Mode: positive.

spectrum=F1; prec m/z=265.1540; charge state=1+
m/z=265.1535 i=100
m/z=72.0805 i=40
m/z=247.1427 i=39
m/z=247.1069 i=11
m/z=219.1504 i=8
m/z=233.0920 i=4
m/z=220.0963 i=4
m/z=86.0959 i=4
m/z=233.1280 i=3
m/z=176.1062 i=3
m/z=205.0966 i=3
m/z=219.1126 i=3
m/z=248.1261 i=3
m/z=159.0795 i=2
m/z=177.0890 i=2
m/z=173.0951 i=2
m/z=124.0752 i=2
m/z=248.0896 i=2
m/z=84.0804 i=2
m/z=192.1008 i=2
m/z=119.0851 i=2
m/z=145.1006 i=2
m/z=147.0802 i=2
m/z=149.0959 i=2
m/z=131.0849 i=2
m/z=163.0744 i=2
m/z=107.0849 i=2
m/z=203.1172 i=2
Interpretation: Composition C14H21N2O3+; not identified further. It comes off at 238 s.
Peak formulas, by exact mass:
265.1535 = C14H21N2O3+ precursor
247.1427 = C14H19N2O2+ (loss of H2O)
233.1280 = C13H17N2O2+ (loss of CH4O)
220.0963 = C12H14NO3+ (loss of C2H7N)
219.1126 = C12H15N2O2+ (loss of C2H6O)
205.0966 = C11H13N2O2+ (loss of C3H8O)
203.1172 = C12H15N2O+ (loss of C2H6O2)
192.1008 = C11H14NO2+ (loss of C3H7NO)
176.1062 = C11H14NO+ (loss of C3H7NO2)
173.0951 = C12H13O+ (loss of C2H8N2O2)
163.0744 = C10H11O2+
159.0795 = C11H11O+
149.0959 = C10H13O+
147.0802 = C10H11O+
145.1006 = C11H13+
131.0849 = C10H11+
124.0752 = C7H10NO+
119.0851 = C9H11+
107.0849 = C8H11+
86.0959 = C5H12N+
84.0804 = C5H10N+
72.0805 = C4H10N+

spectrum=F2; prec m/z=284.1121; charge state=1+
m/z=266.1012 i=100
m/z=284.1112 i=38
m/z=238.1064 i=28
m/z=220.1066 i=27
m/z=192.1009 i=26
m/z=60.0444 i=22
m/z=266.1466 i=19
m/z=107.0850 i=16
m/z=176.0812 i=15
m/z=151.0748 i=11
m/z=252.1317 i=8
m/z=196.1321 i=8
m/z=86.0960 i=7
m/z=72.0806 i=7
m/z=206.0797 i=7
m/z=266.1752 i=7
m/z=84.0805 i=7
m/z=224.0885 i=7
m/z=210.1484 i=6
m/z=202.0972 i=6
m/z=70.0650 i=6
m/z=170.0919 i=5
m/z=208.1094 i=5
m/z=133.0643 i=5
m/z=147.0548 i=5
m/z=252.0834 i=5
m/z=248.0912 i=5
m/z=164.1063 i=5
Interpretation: C13H18NO6+; most likely C13H17NO6 as [M+H]+. No structure assigned. It comes off at 239 s.
Peak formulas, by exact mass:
284.1112 = C13H18NO6+ precursor
266.1012 = C13H16NO5+ (loss of H2O)
248.0912 = C13H14NO4+ (loss of 2 H2O)
238.1064 = C12H16NO4+ (loss of CH2O2)
206.0797 = C11H12NO3+ (loss of C2H6O3)
196.1321 = C11H18NO2+ (loss of C2O4)
192.1009 = C11H14NO2+ (loss of C2H4O4)
164.1063 = C10H14NO+
151.0748 = C9H11O2+
133.0643 = C9H9O+
107.0850 = C8H11+
86.0960 = C5H12N+
84.0805 = C5H10N+
72.0806 = C4H10N+
70.0650 = C4H8N+
60.0444 = C2H6NO+

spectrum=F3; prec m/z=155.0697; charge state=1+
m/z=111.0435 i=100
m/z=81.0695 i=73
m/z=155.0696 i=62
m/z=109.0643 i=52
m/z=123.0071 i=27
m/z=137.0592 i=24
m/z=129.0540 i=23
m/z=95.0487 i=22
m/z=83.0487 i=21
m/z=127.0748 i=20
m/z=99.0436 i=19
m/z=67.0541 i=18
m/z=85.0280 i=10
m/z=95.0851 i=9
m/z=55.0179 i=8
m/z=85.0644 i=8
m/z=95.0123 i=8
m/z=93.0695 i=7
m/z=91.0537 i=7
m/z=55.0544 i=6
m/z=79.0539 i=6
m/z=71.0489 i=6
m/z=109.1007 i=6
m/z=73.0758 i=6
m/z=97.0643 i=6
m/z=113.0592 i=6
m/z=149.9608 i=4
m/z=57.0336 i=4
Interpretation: Composition C8H11O3+; not identified further. It comes off at 241 s.
Peak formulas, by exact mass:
155.0696 = C8H11O3+ precursor
137.0592 = C8H9O2+ (loss of H2O)
129.0540 = C6H9O3+ (loss of C2H2)
127.0748 = C7H11O2+ (loss of CO)
113.0592 = C6H9O2+ (loss of C2H2O)
111.0435 = C6H7O2+ (loss of C2H4O)
109.0643 = C7H9O+ (loss of CH2O2)
99.0436 = C5H7O2+ (loss of C3H4O)
97.0643 = C6H9O+ (loss of C2H2O2)
95.0487 = C6H7O+ (loss of C2H4O2)
95.0123 = C5H3O2+ (loss of C3H8O)
93.0695 = C7H9+ (loss of CH2O3)
91.0537 = C7H7+ (loss of CH2O2 + H2O)
85.0644 = C5H9O+ (loss of C3H2O2)
85.0280 = C4H5O2+ (loss of C4H6O)
83.0487 = C5H7O+ (loss of C3H4O2)
81.0695 = C6H9+ (loss of C2H2O3)
79.0539 = C6H7+ (loss of C2H4O3)
71.0489 = C4H7O+ (loss of C4H4O2)
67.0541 = C5H7+ (loss of C3H4O3)
57.0336 = C3H5O+ (loss of C5H6O2)
55.0544 = C4H7+
55.0179 = C3H3O+

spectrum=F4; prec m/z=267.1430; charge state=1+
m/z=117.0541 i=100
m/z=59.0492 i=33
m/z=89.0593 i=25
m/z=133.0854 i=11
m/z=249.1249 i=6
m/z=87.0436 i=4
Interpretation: C11H23O7+; most likely C11H22O7 as [M+H]+. No structure assigned. Class: Carboxylic acids and derivatives. It comes off at 243 s.
Candidates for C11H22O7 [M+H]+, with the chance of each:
COC(=O)COCCOCCOCCOCCO, p=0.22
none of these, p=0.78
Peak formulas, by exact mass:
133.0854 = C6H13O3+
117.0541 = C5H9O3+
89.0593 = C4H9O2+
59.0492 = C3H7O+

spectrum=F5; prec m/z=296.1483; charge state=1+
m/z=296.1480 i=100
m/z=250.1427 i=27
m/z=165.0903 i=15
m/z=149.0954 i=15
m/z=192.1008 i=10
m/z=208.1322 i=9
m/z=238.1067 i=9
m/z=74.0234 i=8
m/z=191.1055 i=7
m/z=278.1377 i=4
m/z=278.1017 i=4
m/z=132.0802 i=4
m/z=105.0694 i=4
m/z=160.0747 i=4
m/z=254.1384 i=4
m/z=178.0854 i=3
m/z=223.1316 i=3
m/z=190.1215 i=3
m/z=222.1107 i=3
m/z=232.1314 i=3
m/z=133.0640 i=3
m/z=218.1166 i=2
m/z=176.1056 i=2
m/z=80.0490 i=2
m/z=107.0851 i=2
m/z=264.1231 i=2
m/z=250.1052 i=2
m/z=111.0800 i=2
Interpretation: C15H22NO5+; most likely C15H21NO5 as [M+H]+. No structure assigned. It comes off at 243 s.
Peak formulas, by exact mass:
296.1480 = C15H22NO5+ precursor
278.1377 = C15H20NO4+ (loss of H2O)
264.1231 = C14H18NO4+ (loss of CH4O)
254.1384 = C13H20NO4+ (loss of C2H2O)
250.1427 = C14H20NO3+ (loss of CH2O2)
238.1067 = C12H16NO4+ (loss of C3H6O)
223.1316 = C13H19O3+ (loss of C2H3NO2)
218.1166 = C13H16NO2+ (loss of C2H6O3)
208.1322 = C12H18NO2+ (loss of C3H4O3)
192.1008 = C11H14NO2+
191.1055 = C12H15O2+
190.1215 = C12H16NO+
178.0854 = C10H12NO2+
176.1056 = C11H14NO+
165.0903 = C10H13O2+
160.0747 = C10H10NO+
149.0954 = C10H13O+
133.0640 = C9H9O+
132.0802 = C9H10N+
111.0800 = C7H11O+
107.0851 = C8H11+
105.0694 = C8H9+
80.0490 = C5H6N+
74.0234 = C2H4NO2+

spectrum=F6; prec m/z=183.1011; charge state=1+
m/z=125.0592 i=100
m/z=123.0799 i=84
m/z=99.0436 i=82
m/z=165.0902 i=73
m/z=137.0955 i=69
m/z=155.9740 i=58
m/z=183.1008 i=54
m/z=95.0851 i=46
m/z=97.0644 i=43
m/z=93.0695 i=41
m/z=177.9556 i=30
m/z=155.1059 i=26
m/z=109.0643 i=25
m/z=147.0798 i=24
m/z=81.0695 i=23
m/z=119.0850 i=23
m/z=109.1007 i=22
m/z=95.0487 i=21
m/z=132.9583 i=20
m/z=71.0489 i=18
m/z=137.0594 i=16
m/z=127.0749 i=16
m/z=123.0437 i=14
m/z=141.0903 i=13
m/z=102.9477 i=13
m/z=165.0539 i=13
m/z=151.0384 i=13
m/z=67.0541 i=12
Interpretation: Composition C10H15O3+; not identified further. It comes off at 244 s.
Peak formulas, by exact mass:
183.1008 = C10H15O3+ precursor
165.0902 = C10H13O2+ (loss of H2O)
155.1059 = C9H15O2+ (loss of CO)
147.0798 = C10H11O+ (loss of 2 H2O)
141.0903 = C8H13O2+ (loss of C2H2O)
137.0955 = C9H13O+ (loss of CH2O2)
137.0594 = C8H9O2+ (loss of C2H6O)
127.0749 = C7H11O2+ (loss of C3H4O)
125.0592 = C7H9O2+ (loss of C3H6O)
123.0799 = C8H11O+ (loss of C2H4O2)
123.0437 = C7H7O2+ (loss of C3H8O)
119.0850 = C9H11+ (loss of CH2O2 + H2O)
109.1007 = C8H13+ (loss of C2H2O3)
109.0643 = C7H9O+ (loss of C3H6O2)
99.0436 = C5H7O2+ (loss of C5H8O)
97.0644 = C6H9O+ (loss of C4H6O2)
95.0851 = C7H11+ (loss of C3H4O3)
95.0487 = C6H7O+ (loss of C4H8O2)
93.0695 = C7H9+ (loss of C3H6O3)
81.0695 = C6H9+
71.0489 = C4H7O+
67.0541 = C5H7+

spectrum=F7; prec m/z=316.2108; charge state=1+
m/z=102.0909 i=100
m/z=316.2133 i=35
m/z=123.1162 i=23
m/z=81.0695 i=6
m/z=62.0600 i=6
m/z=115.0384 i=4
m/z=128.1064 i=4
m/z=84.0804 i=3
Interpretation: C16H30NO5+; most likely C16H29NO5 as [M+H]+. No structure assigned. Class: Fatty Acyls. It comes off at 244 s.
Candidates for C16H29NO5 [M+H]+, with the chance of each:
COC(=O)CCC(=O)OCCN1C(C)(C)CC(O)CC1(C)C, p=0.10
CC1(C)CC(OC(=O)CCCC(=O)O)CC(C)(C)N1CCO (in silico), p=0.03
COC(=O)CCC(=O)OC1CC(C)(C)N(CCO)C(C)(C)C1 (in silico), p=0.03
none of these, p=0.84
Peak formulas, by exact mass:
316.2133 = C16H30NO5+ precursor
128.1064 = C7H14NO+
123.1162 = C9H15+
115.0384 = C5H7O3+
102.0909 = C5H12NO+
81.0695 = C6H9+
62.0600 = C2H8NO+

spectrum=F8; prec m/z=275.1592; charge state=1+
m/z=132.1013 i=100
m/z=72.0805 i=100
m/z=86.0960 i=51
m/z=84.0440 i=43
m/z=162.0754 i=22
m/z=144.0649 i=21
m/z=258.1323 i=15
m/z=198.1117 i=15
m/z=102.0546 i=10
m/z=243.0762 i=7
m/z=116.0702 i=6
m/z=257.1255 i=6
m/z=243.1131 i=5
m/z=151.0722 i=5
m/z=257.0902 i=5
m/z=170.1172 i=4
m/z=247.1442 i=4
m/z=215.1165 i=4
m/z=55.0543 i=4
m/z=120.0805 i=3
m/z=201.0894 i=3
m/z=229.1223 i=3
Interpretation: C12H23N2O5+; most likely C12H22N2O5 as [M+H]+. No structure assigned. Class: Carboxylic acids and derivatives. It comes off at 245 s.
Candidates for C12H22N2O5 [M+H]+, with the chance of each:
COC(=O)C(N)CCC(=O)NC(C(=O)OC)C(C)C (in silico), p=0.14
none of these, p=0.86
Peak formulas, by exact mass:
258.1323 = C12H20NO5+ (loss of NH3)
198.1117 = C10H16NO3+ (loss of C2H7NO2)
170.1172 = C9H16NO2+
162.0754 = C6H12NO4+
144.0649 = C6H10NO3+
132.1013 = C6H14NO2+
116.0702 = C5H10NO2+
102.0546 = C4H8NO2+
86.0960 = C5H12N+
84.0440 = C4H6NO+
72.0805 = C4H10N+

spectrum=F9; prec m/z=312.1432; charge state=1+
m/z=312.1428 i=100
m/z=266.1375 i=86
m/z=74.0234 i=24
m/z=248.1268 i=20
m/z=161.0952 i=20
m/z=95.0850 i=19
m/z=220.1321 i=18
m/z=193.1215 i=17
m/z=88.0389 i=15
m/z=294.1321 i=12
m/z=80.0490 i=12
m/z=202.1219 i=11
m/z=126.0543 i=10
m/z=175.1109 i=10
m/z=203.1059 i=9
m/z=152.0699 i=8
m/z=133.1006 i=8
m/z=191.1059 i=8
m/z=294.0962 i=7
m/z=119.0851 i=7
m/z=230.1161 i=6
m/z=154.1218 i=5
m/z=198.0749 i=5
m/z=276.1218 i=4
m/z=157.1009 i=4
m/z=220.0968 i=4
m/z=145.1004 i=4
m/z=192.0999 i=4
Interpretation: 3-Pyrrolidineacetic acid, 2-carboxy-4-[(1Z,3E,5R)-5-carboxy-1-methyl-1,3-hexadien-1-yl]-, (2S,3S,4S)-, C15H21NO6, [M+H]+, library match (level 2). SMILES O=C(O)CC1C(C(C)=CC=CC(C)C(=O)O)CNC1C(=O)O. Belongs to Organic acids and derivatives > Carboxylic acids and derivatives. It comes off at 245 s.
Peak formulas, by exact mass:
312.1428 = C15H22NO6+ precursor
294.1321 = C15H20NO5+ (loss of H2O)
276.1218 = C15H18NO4+ (loss of 2 H2O)
266.1375 = C14H20NO4+ (loss of CH2O2)
248.1268 = C14H18NO3+ (loss of CH2O2 + H2O)
230.1161 = C14H16NO2+ (loss of CH6O4)
220.1321 = C13H18NO2+ (loss of C2H4O4)
203.1059 = C13H15O2+
202.1219 = C13H16NO+
198.0749 = C9H12NO4+
193.1215 = C12H17O2+
191.1059 = C12H15O2+
175.1109 = C12H15O+
161.0952 = C11H13O+
157.1009 = C12H13+
152.0699 = C8H10NO2+
145.1004 = C11H13+
133.1006 = C10H13+
126.0543 = C6H8NO2+
119.0851 = C9H11+
95.0850 = C7H11+
88.0389 = C3H6NO2+
80.0490 = C5H6N+
74.0234 = C2H4NO2+

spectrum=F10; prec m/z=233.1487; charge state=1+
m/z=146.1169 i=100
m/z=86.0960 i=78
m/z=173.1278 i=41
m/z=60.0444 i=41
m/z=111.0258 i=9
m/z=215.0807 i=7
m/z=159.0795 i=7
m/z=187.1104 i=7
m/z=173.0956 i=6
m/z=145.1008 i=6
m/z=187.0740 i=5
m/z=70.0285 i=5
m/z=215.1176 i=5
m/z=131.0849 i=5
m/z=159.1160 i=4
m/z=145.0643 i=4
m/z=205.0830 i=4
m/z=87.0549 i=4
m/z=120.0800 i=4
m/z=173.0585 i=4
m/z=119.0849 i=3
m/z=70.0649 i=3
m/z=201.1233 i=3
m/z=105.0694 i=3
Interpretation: C10H21N2O4+; most likely C10H20N2O4 as [M+H]+. No structure assigned. Class: Carboxylic acids and derivatives. It comes off at 246 s.
Candidates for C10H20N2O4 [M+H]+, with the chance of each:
CCC(C)C(NC(=O)C(N)CO)C(=O)OC (in silico), p=0.12
none of these, p=0.88
Peak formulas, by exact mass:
173.1278 = C8H17N2O2+ (loss of C2H4O2)
146.1169 = C7H16NO2+ (loss of C3H5NO2)
86.0960 = C5H12N+
70.0285 = C3H4NO+
60.0444 = C2H6NO+

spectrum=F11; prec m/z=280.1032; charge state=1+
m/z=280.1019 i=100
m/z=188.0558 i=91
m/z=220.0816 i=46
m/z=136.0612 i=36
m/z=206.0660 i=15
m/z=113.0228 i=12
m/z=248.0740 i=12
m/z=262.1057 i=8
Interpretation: C11H14N5O4+; most likely C11H13N5O4 as [M+H]+. No structure assigned. Class: Carboxylic acids and derivatives. It comes off at 246 s.
Candidates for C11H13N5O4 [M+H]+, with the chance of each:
COC(=O)CC(Nc1ncnc2nc[nH]c12)C(=O)OC (in silico), p=0.17
none of these, p=0.83
Peak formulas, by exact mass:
280.1019 = C11H14N5O4+ precursor
220.0816 = C9H10N5O2+ (loss of C2H4O2)
206.0660 = C8H8N5O2+ (loss of C3H6O2)
188.0558 = C8H6N5O+ (loss of C3H8O3)
136.0612 = C5H6N5+
113.0228 = C5H5O3+

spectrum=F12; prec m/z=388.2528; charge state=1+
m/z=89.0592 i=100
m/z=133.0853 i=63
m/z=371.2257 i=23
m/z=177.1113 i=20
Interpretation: [M+NH4]+ of C16H34O9: Octaethylene glycol, OCCOCCOCCOCCOCCOCCOCCOCCO. Class: Organooxygen compounds. It comes off at 247 s.
Candidates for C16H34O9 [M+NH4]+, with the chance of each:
Octaethylene glycol, OCCOCCOCCOCCOCCOCCOCCOCCO, p=0.91
none of these, p=0.09
Peak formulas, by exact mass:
371.2257 = C16H35O9+ (loss of NH3)
177.1113 = C8H17O4+ (*CCOCCOCCOCCO)
133.0853 = C6H13O3+ (*CCOCCOCCO)
89.0592 = C4H9O2+ (*CCOCCO)

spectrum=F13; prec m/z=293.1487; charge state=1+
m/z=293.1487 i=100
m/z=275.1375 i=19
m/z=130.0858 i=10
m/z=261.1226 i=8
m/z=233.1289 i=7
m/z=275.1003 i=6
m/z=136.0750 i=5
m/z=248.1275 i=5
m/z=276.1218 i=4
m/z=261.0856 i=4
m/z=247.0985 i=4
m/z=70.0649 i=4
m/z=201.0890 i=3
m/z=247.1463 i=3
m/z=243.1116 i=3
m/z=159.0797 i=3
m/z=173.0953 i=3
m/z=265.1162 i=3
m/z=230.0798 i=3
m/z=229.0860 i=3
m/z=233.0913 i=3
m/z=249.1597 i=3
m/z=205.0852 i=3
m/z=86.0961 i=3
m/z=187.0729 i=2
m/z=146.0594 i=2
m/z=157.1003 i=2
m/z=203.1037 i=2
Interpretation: Best ion formula, uncertain: C15H21N2O4+. It comes off at 248 s.
Peak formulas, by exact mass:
293.1487 = C15H21N2O4+ precursor
276.1218 = C15H18NO4+ (loss of NH3)
275.1375 = C15H19N2O3+ (loss of H2O)
261.1226 = C14H17N2O3+ (loss of CH4O)
249.1597 = C14H21N2O2+ (loss of CO2)
248.1275 = C14H18NO3+ (loss of CH3NO)
243.1116 = C14H15N2O2+ (loss of CH6O2)
233.1289 = C13H17N2O2+ (loss of C2H4O2)
233.0913 = C12H13N2O3+ (loss of C3H8O)
230.0798 = C13H12NO3+ (loss of C2H9NO)
229.0860 = C14H13O3+ (loss of CH8N2O)
205.0852 = C12H13O3+ (loss of C3H8N2O)
173.0953 = C12H13O+
159.0797 = C11H11O+
157.1003 = C12H13+
146.0594 = C9H8NO+
136.0750 = C8H10NO+
130.0858 = C6H12NO2+
86.0961 = C5H12N+
70.0649 = C4H8N+

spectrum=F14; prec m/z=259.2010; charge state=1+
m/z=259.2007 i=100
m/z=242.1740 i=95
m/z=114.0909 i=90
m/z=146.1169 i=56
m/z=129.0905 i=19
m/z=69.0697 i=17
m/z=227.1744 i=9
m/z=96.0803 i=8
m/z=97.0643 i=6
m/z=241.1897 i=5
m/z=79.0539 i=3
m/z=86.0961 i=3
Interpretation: C13H27N2O3+; most likely C13H26N2O3 as [M+H]+. No structure assigned. Class: Fatty Acyls. It comes off at 249 s.
Candidates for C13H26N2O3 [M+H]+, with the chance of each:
methyl 6-(6-aminohexanoylamino)hexanoate, COC(=O)CCCCCNC(=O)CCCCCN (in silico), p=0.14
none of these, p=0.86
Peak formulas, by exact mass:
259.2007 = C13H27N2O3+ precursor
242.1740 = C13H24NO3+ (loss of NH3)
241.1897 = C13H25N2O2+ (loss of H2O)
227.1744 = C12H23N2O2+ (loss of CH4O)
146.1169 = C7H16NO2+
129.0905 = C7H13O2+
114.0909 = C6H12NO+
97.0643 = C6H9O+
96.0803 = C6H10N+
69.0697 = C5H9+

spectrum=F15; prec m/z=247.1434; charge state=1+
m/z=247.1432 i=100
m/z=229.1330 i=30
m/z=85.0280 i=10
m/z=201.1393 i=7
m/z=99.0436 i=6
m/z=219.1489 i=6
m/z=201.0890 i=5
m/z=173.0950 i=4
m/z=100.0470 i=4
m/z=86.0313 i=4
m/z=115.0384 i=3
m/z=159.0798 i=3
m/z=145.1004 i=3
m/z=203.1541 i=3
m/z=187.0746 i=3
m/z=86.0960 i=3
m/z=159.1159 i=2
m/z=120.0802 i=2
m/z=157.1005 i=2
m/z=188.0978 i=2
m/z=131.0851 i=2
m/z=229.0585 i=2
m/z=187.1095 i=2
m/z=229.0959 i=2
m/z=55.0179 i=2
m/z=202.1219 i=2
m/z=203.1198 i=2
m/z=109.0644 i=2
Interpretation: Composition C14H19N2O2+; not identified further. It comes off at 249 s.
Peak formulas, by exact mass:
247.1432 = C14H19N2O2+ precursor
229.1330 = C14H17N2O+ (loss of H2O)
219.1489 = C13H19N2O+ (loss of CO)
203.1541 = C13H19N2+ (loss of CO2)
202.1219 = C13H16NO+ (loss of CH3NO)
187.0746 = C12H11O2+ (loss of C2H8N2)
173.0950 = C12H13O+ (loss of C2H6N2O)
159.1159 = C12H15+ (loss of C2H4N2O2)
159.0798 = C11H11O+ (loss of C3H8N2O)
157.1005 = C12H13+ (loss of C2H6N2O2)
145.1004 = C11H13+
131.0851 = C10H11+
120.0802 = C8H10N+
109.0644 = C7H9O+
99.0436 = C5H7O2+
86.0960 = C5H12N+
85.0280 = C4H5O2+
55.0179 = C3H3O+

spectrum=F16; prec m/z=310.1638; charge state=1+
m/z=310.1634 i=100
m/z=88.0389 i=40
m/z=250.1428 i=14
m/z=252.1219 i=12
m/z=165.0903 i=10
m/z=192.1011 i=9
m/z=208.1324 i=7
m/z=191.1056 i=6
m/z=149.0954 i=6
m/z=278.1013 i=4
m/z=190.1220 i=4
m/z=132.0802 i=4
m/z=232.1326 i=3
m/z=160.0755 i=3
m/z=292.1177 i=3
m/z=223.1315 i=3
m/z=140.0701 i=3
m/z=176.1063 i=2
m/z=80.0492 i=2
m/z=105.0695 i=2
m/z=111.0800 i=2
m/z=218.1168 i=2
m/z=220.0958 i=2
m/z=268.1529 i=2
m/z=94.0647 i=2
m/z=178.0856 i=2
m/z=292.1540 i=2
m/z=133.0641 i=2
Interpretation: Composition C16H24NO5+; not identified further. It comes off at 251 s.
Peak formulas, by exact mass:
310.1634 = C16H24NO5+ precursor
292.1540 = C16H22NO4+ (loss of H2O)
268.1529 = C14H22NO4+ (loss of C2H2O)
252.1219 = C13H18NO4+ (loss of C3H6O)
250.1428 = C14H20NO3+ (loss of C2H4O2)
232.1326 = C14H18NO2+ (loss of C2H6O3)
223.1315 = C13H19O3+ (loss of C3H5NO2)
220.0958 = C12H14NO3+ (loss of C4H10O2)
218.1168 = C13H16NO2+ (loss of C3H8O3)
208.1324 = C12H18NO2+
192.1011 = C11H14NO2+
191.1056 = C12H15O2+
190.1220 = C12H16NO+
178.0856 = C10H12NO2+
176.1063 = C11H14NO+
165.0903 = C10H13O2+
160.0755 = C10H10NO+
149.0954 = C10H13O+
140.0701 = C7H10NO2+
132.0802 = C9H10N+
111.0800 = C7H11O+
105.0695 = C8H9+
94.0647 = C6H8N+
88.0389 = C3H6NO2+
80.0492 = C5H6N+

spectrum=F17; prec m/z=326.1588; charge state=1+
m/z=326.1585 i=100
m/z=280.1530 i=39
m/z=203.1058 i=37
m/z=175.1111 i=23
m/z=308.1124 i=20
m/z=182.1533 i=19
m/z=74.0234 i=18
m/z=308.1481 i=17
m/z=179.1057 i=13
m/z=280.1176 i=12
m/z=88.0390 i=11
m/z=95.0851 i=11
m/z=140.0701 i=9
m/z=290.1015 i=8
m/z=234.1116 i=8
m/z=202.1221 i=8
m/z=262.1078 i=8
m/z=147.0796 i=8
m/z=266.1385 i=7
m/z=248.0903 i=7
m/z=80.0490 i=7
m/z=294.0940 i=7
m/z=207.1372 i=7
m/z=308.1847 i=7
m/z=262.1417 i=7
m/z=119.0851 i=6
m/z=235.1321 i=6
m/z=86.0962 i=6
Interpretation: C16H24NO6+; most likely C16H23NO6 as [M+H]+. No structure assigned. Class: Carboxylic acids and derivatives. It comes off at 251 s.
Peak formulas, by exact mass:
326.1585 = C16H24NO6+ precursor
308.1481 = C16H22NO5+ (loss of H2O)
280.1530 = C15H22NO4+ (loss of CH2O2)
280.1176 = C14H18NO5+ (loss of C2H6O)
266.1385 = C14H20NO4+ (loss of C2H4O2)
262.1078 = C14H16NO4+ (loss of C2H8O2)
248.0903 = C13H14NO4+ (loss of C3H10O2)
235.1321 = C14H19O3+ (loss of C2H5NO3)
234.1116 = C13H16NO3+ (loss of C3H8O3)
207.1372 = C13H19O2+
203.1058 = C13H15O2+
202.1221 = C13H16NO+
182.1533 = C11H20NO+
179.1057 = C11H15O2+
175.1111 = C12H15O+
147.0796 = C10H11O+
140.0701 = C7H10NO2+
119.0851 = C9H11+
95.0851 = C7H11+
88.0390 = C3H6NO2+
86.0962 = C5H12N+
80.0490 = C5H6N+
74.0234 = C2H4NO2+

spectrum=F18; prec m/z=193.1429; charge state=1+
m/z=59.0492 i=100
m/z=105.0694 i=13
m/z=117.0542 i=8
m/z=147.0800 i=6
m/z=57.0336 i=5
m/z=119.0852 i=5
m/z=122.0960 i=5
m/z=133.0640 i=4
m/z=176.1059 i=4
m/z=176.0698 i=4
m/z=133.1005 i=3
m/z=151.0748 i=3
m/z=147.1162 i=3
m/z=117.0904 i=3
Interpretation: C9H21O4+; most likely C9H20O4 as [M+H]+. No structure assigned. Class: Organooxygen compounds. It comes off at 252 s.
Candidates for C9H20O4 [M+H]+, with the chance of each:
2-[2-(2-hydroxypropoxy)propoxy]propan-1-ol, CC(O)COC(C)COC(C)CO, p=0.33
3-[3-(3-hydroxypropoxy)propoxy]propan-1-ol, OCCCOCCCOCCCO, p=0.07
none of these, p=0.60
Peak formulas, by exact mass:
105.0694 = C8H9+ (loss of CH12O4)
59.0492 = C3H7O+
57.0336 = C3H5O+

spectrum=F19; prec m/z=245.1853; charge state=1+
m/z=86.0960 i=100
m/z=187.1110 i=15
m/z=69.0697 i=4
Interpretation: C12H25N2O3+; most likely C12H24N2O3 as [M+H]+. No structure assigned. Class: Carboxylic acids and derivatives. It comes off at 252 s.
Candidates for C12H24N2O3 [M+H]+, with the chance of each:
Leucylleucine, CC(C)CC(N)C(=O)NC(CC(C)C)C(=O)O, p=0.04
Isoleucylisoleucine, CCC(C)C(N)C(=O)NC(C(=O)O)C(C)CC, p=0.04
H-Leu-Ile-OH, CCC(C)C(NC(=O)C(N)CC(C)C)C(=O)O, p=0.03
none of these, p=0.89
Peak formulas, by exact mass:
86.0960 = C5H12N+
69.0697 = C5H9+

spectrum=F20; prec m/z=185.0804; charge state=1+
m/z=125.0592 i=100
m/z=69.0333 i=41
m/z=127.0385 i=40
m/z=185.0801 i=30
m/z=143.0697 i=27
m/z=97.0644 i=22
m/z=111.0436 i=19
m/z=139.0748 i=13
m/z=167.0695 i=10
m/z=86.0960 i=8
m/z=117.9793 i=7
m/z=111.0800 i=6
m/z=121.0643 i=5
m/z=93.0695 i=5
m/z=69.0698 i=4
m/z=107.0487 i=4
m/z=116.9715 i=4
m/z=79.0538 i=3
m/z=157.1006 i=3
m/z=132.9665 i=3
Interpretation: C9H13O4+; most likely C9H12O4 as [M+H]+. No structure assigned. It comes off at 253 s.
Peak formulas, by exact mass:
185.0801 = C9H13O4+ precursor
167.0695 = C9H11O3+ (loss of H2O)
143.0697 = C7H11O3+ (loss of C2H2O)
139.0748 = C8H11O2+ (loss of CH2O2)
127.0385 = C6H7O3+ (loss of C3H6O)
125.0592 = C7H9O2+ (loss of C2H4O2)
121.0643 = C8H9O+ (loss of CH2O2 + H2O)
111.0800 = C7H11O+ (loss of C2H2O3)
111.0436 = C6H7O2+ (loss of C3H6O2)
97.0644 = C6H9O+ (loss of C3H4O3)
93.0695 = C7H9+ (loss of C2H4O4)
69.0698 = C5H9+
69.0333 = C4H5O+

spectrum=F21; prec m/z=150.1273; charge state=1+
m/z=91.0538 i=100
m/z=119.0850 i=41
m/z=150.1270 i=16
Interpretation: Composition C10H16N+; not identified further. Class: Benzene and substituted derivatives. It comes off at 254 s.
Peak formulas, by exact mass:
150.1270 = C10H16N+ precursor
119.0850 = C9H11+ (loss of CH5N)
91.0538 = C7H7+ (loss of C3H9N)

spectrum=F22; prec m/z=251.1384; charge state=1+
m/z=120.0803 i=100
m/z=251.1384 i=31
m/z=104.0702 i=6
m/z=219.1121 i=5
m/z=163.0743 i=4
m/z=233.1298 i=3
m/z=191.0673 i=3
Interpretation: C13H19N2O3+; most likely C13H18N2O3 as [M+H]+. No structure assigned. Class: Carboxylic acids and derivatives. It comes off at 254 s.
Candidates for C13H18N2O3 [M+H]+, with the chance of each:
COC(=O)C(C)NC(=O)C(N)Cc1ccccc1, p=0.13
none of these, p=0.87
Peak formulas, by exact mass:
251.1384 = C13H19N2O3+ precursor
219.1121 = C12H15N2O2+ (loss of CH4O)
120.0803 = C8H10N+
104.0702 = C4H10NO2+

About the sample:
Source given for the study: environmental samples
Method: laboratory 16
Material: algae extract 5% in marine DOM
Extract: PPL solid-phase extraction
Project: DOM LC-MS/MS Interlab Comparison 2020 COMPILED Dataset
